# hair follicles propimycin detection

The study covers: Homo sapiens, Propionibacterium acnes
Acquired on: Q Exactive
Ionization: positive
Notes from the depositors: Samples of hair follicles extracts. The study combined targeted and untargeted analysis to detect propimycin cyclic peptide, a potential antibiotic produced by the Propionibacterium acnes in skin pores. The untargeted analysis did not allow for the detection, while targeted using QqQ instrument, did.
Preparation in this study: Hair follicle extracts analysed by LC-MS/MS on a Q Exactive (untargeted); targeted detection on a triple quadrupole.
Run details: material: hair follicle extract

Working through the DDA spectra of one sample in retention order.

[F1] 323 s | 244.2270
244.2307 100
228.2039 19
227.2005 91 C14H27O2+ (loss of NH3)
227.1695 2
226.2561 3
226.2167 31 C14H28NO+ (loss of H2O)
189.1662 2
184.1803 2
183.1744 14 C12H23O+ (loss of C2H7NO)
165.1661 2
123.1167 8
121.1023 2
110.1046 4
109.1012 24 C8H13+
97.1011 8 C7H13+
96.0890 3
95.0855 38 C7H11+
85.1013 25 C6H13+
85.0649 3
83.0856 10 C6H11+
81.0700 12 C6H9+
Result: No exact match. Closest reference: Myristoyl Ethanolamide, CCCCCCCCCCCCCC(=O)NCCO ([M+H]+ 272.2584), shifted by -28.0313 (-C2H4). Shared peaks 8, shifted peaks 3. That gives C14H29NO2 ([M+H]+). Treat the relationship as a lead only.

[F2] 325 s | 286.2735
286.2735 33 C17H36NO2+ (precursor)
269.2664 23
268.2632 100 C17H34NO+ (loss of H2O)
100.0757 13 C5H10NO+
86.0601 7 C4H8NO+
Result: C17H36NO2+; most likely C17H35NO2 as [M+H]+. No structure assigned. (p = 0.91)

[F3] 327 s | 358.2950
358.2952 42 C20H40NO4+ (precursor)
325.2367 4
300.2245 2
299.2208 11 C17H31O4+ (loss of C3H9N)
144.1019 3
113.0961 2
86.0318 5
85.1012 4
85.0285 100 C4H5O2+
Result: Level 3: CAR 13:0 | C20H39NO4 | [M+H]+. Branching and the place of the chain on the backbone are not determined.

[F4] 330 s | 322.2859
322.2850 86 C19H36N3O+ (precursor)
305.2468 2
304.2740 4
113.0903 5
112.0869 79 C5H10N3+
96.0636 5
95.0853 3
95.0604 100 C5H7N2+
81.0700 4
Result: C19H36N3O+; most likely C19H35N3O as [M+H]+. No structure assigned. Class: Fatty Acyls. (p = 0.99).
Possible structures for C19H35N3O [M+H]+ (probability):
histamine-C14:0, CCCCCCCCCCCCCC(=O)NCCc1ncc[nH]1: 0.17
not listed: 0.83

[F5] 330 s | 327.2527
327.2536 44 C19H35O4+ (precursor)
311.2626 19
311.2253 11
310.2781 11
293.2104 17
271.2260 22
251.2045 13
237.2207 24
235.2094 11
219.2109 27
217.1953 19 C16H25+
161.1330 17 C12H17+
149.1324 23
147.1170 12 C11H15+
137.1322 18 C10H17+
135.1167 51
133.1012 20 C10H13+
129.0547 11
123.1167 40
121.1012 51
119.0855 21 C9H11+
117.0549 14
111.1167 17 C8H15+
109.1012 69 C8H13+
107.0855 26 C8H11+
99.0805 16 C6H11O+
98.9843 27
97.1012 46 C7H13+
97.0647 13 C6H9O+
95.0855 100 C7H11+
93.0699 28 C7H9+
91.0542 13 C7H7+
85.0649 13
83.0856 54 C6H11+
81.0700 91 C6H9+
79.0544 18 C6H7+
Result: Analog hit: MG 18:2 | [M+H]+ | delta -28.0313 | -C2H4. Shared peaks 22, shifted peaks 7. Formula C19H34O4, [M+H]+. Treat the relationship as a lead only.

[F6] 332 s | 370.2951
370.2954 47 C21H40NO4+ (precursor)
311.2207 6 C18H31O4+ (loss of C3H9N)
209.1900 2
191.1791 2
144.1018 3
135.1167 2
121.1011 2
109.1012 2
86.0318 5
85.0285 100 C4H5O2+
Result: Level 3: CAR 14:1 | C21H39NO4 | [M+H]+.

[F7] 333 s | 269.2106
269.2112 100 C16H29O3+ (precursor)
253.2164 9
251.2010 8 C16H27O2+ (loss of H2O)
235.2057 11
229.0861 7
227.2004 8 C14H27O2+ (loss of C2H2O)
217.1953 15
210.1933 13
209.1900 59 C14H25O+ (loss of C2H4O2)
191.1793 21 C14H23+ (loss of C2H6O3)
169.1587 36 C11H21O+
169.0515 28
151.1482 9 C11H19+
149.1326 10
136.0837 8
135.1167 29
135.0804 28 C9H11O+
133.1011 10 C10H13+
129.0547 6 C6H9O3+
123.1167 12
121.1011 42
119.0854 9 C9H11+
111.1167 7 C8H15+
111.0440 8 C6H7O2+
109.1011 39 C8H13+
107.0855 28 C8H11+
97.1012 19 C7H13+
97.0648 8 C6H9O+
96.0889 7
95.0855 77 C7H11+
93.0699 21 C7H9+
85.1012 26 C6H13+
83.0856 27 C6H11+
83.0493 6 C5H7O+
81.0700 42 C6H9+
79.0544 11 C6H7+
Result: Composition C16H29O3+; not identified further. (p = 0.99)

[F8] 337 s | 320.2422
215.1640 3
200.1726 5
199.1692 27 C12H23O2+
129.1273 20 C8H17O+
112.1201 11
112.0869 3
111.1168 100 C8H15+
95.0604 4
Result: C16H34NO5+; most likely C16H30O5 as [M+NH4]+. No structure assigned. (p = 0.92)

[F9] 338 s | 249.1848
249.1848 48 C16H25O2+ (precursor)
231.1744 12 C16H23O+ (loss of H2O)
215.1797 10
213.1640 5 C16H21+ (loss of 2 H2O)
189.1669 7
177.0573 7
165.1299 6
151.1118 14 C10H15O+ (loss of C6H10O)
149.1325 5
149.0234 40
147.1187 16
145.1028 5
136.0839 8
135.1185 10
135.0805 36 C9H11O+
134.1062 5
133.1012 46 C10H13+
133.0648 34 C9H9O+
131.0857 8 C10H11+
123.0819 5
121.1027 14
119.0856 14 C9H11+
117.0924 7
117.0713 11
111.0805 8 C7H11O+
109.1011 10 C8H13+
107.0856 25 C8H11+
105.0700 16 C8H9+
100.0837 8
99.0805 100 C6H11O+
95.0856 15 C7H11+
93.0700 14 C7H9+
91.0543 35 C7H7+
83.0857 7 C6H11+
81.0701 16 C6H9+
79.0544 15 C6H7+
Result: Composition C16H25O2+; not identified further. (p = 1.00)

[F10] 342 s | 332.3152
332.3156 100 C19H42NO3+ (precursor)
315.3140 2
315.2347 8
314.3042 10 C19H40NO2+ (loss of H2O)
297.3023 3
296.2947 10 C19H38NO+ (loss of 2 H2O)
296.2339 1
291.1951 1
285.3028 2
284.2943 10 C18H38NO+ (loss of CH4O2)
272.2100 1
270.2721 2
257.1782 2
197.1565 3
151.0771 2
149.1339 1
149.0614 2
147.1185 1
135.1184 3
123.1175 2
122.0811 17 C4H12NO3+
121.1025 3
118.0876 3
111.1178 1 C8H15+
109.1011 4 C8H13+
107.0864 2 C8H11+
105.0705 2 C8H9+
97.1013 4 C7H13+
95.0857 7 C7H11+
93.0707 2 C7H9+
88.0757 9 C4H10NO+
86.0608 1 C4H8NO+
85.1013 8 C6H13+
83.0856 5 C6H11+
81.0701 6 C6H9+
79.0549 1 C6H7+
Result: Ion formula probably C19H42NO3+. (p = 0.60)

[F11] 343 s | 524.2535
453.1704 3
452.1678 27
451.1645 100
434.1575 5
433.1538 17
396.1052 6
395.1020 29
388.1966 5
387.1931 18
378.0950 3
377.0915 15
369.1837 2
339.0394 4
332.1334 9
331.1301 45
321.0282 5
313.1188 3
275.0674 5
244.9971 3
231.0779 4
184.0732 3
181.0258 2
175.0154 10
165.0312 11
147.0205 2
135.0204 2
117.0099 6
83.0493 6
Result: Not annotated.

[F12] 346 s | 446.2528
426.3190 2
263.1278 6
261.1118 6
149.0962 13 C10H13O+
136.0854 2
135.0803 16 C9H11O+
133.1015 3 C10H13+
133.0647 5 C9H9O+
129.0561 3
120.0889 12
119.0855 100 C9H11+
111.0441 11 C6H7O2+
107.0855 4 C8H11+
83.0493 5 C5H7O+
Result: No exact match. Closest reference: Eplerenone, COC(=O)C1C=C2CC(=O)CCC2(C)C23OC2CC2(C)C(CCC24CCC(=O)O4)C13 ([M+NH4]+ 432.2381), shifted by +14.0157 (+CH2). (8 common, 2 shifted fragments) Ion C25H36NO6+, neutral C25H32O6. The scaffold is a hypothesis.

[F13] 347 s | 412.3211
412.3211 80 C27H42NO2+ (precursor)
394.4040 5
394.3116 2
371.1623 5
279.2507 6
279.1221 4
278.2474 27 C18H32NO+
263.1276 12
261.1126 2
260.2367 3
205.1420 6
204.1384 35 C13H18NO+
149.1156 10
148.1120 100 C10H14N+
135.0804 15 C9H11O+
134.0682 3
133.0884 3
133.0648 40 C9H9O+
129.0545 3
120.0887 3
119.0855 100 C9H11+
117.0696 4 C9H9+
111.0441 13 C6H7O2+
109.1010 2
107.0855 8 C8H11+
95.0855 4 C7H11+
91.0542 3
85.0286 3
83.0492 7 C5H7O+
81.0700 5 C6H9+
Result: Ion formula probably C27H42NO2+. (p = 0.84)

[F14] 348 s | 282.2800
282.2787 100 C18H36NO+ (precursor)
266.2159 4
265.2739 4
264.2681 10 C18H34N+ (loss of H2O)
253.2714 3
252.2683 15 C17H34N+ (loss of CH2O)
243.1353 6
223.2058 8 C15H27O+ (loss of C3H9N)
205.1950 5 C15H25+ (loss of C3H11NO)
191.1820 4
149.1325 7
139.1117 3 C9H15O+
136.0838 4
135.1167 11
135.0819 4
134.0681 12
133.0647 11
125.0961 3 C8H13O+
123.1168 6
121.1012 13
111.1168 3 C8H15+
111.0805 4 C7H11O+
109.1012 17 C8H13+
107.0856 10 C8H11+
101.0598 3
97.1012 11 C7H13+
97.0649 5 C6H9O+
95.0855 21 C7H11+
93.0699 8 C7H9+
85.1013 6 C6H13+
83.0856 15 C6H11+
83.0494 3 C5H7O+
81.0700 17 C6H9+
79.0544 7 C6H7+
76.0759 6 C3H10NO+
76.0395 10
Result: Composition C18H36NO+; not identified further. (p = 1.00)

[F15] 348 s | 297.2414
279.2314 27 C18H31O2+ (loss of H2O)
261.2209 27 C18H29O+ (loss of 2 H2O)
256.2670 10
243.2103 13 C18H27+ (loss of 3 H2O)
237.2212 23 C16H29O+ (loss of C2H4O2)
219.2109 29 C16H27+ (loss of C2H6O3)
163.1482 15 C12H19+
161.1325 23 C12H17+
149.1325 25
147.1168 22 C11H15+
145.1010 13 C11H13+
139.1118 13 C9H15O+
137.1324 13 C10H17+
135.1168 37
135.0804 34 C9H11O+
133.1012 25 C10H13+
131.0855 12 C10H11+
129.0546 14 C6H9O3+
123.1167 34
121.1012 48
119.0855 20 C9H11+
111.0804 11 C7H11O+
109.1012 61 C8H13+
107.0855 43 C8H11+
105.0699 13 C8H9+
97.1012 30 C7H13+
97.0649 16 C6H9O+
95.0855 100 C7H11+
93.0699 30 C7H9+
91.0542 13 C7H7+
85.1013 13 C6H13+
85.0648 12 C5H9O+
83.0856 40 C6H11+
83.0493 12 C5H7O+
81.0700 85 C6H9+
79.0544 18 C6H7+
Result: Composition C18H33O3+; not identified further. (p = 1.00)

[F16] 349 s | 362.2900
328.2562 26
327.2528 100 C19H35O4+ (loss of H2O + NH3)
327.2161 4
327.1992 3
323.1301 4
253.2166 5 C16H29O2+
236.2093 4
235.2058 18 C16H27O+
229.1801 5 C13H25O3+
218.2023 4
217.1954 20 C16H25+
207.2110 14
161.1345 4
151.1501 5
151.1116 4 C10H15O+
149.0233 5
147.1169 5 C11H15+
137.1326 8 C10H17+
137.0960 3
135.1167 6
133.1011 4 C10H13+
125.1326 5 C9H17+
123.1168 18
121.1013 8
119.0869 4
117.0546 7 C5H9O3+
111.1169 9 C8H15+
109.1012 28 C8H13+
107.0854 3
97.1012 11 C7H13+
95.0856 39 C7H11+
93.0698 3
89.0606 4
85.1012 3
83.0856 12 C6H11+
81.0701 28 C6H9+
Result: C19H40NO5+; most likely C19H36O5 as [M+NH4]+. No structure assigned. (p = 0.93)

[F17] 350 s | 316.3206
316.3208 100 C19H42NO2+ (precursor)
298.3082 1
297.2987 1
283.2264 3
223.2053 1
129.0546 1
121.1011 1
118.0580 2
117.0546 8
109.1012 1 C8H13+
107.0903 1
106.0863 25
106.0499 1
97.1012 1
95.0855 1 C7H11+
88.0758 12
85.1012 2 C6H13+
83.0856 1
81.0699 1
Result: Composition C19H42NO2+; not identified further. (p = 1.00)

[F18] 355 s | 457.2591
447.3479 2
177.1300 4
175.1123 3
162.1360 14
161.1325 100 C12H17+
159.1167 7 C12H15+
135.0804 25 C9H11O+
134.1045 4
133.1011 42 C10H13+
133.0648 2
129.0547 3
121.1011 6
120.0903 5
119.0855 47 C9H11+
111.0440 2
107.0855 10 C8H11+
85.0285 2
83.0494 2
Result: Ion formula probably C27H37O6+. Another ion of the same compound would help confirm this. (p = 0.61)
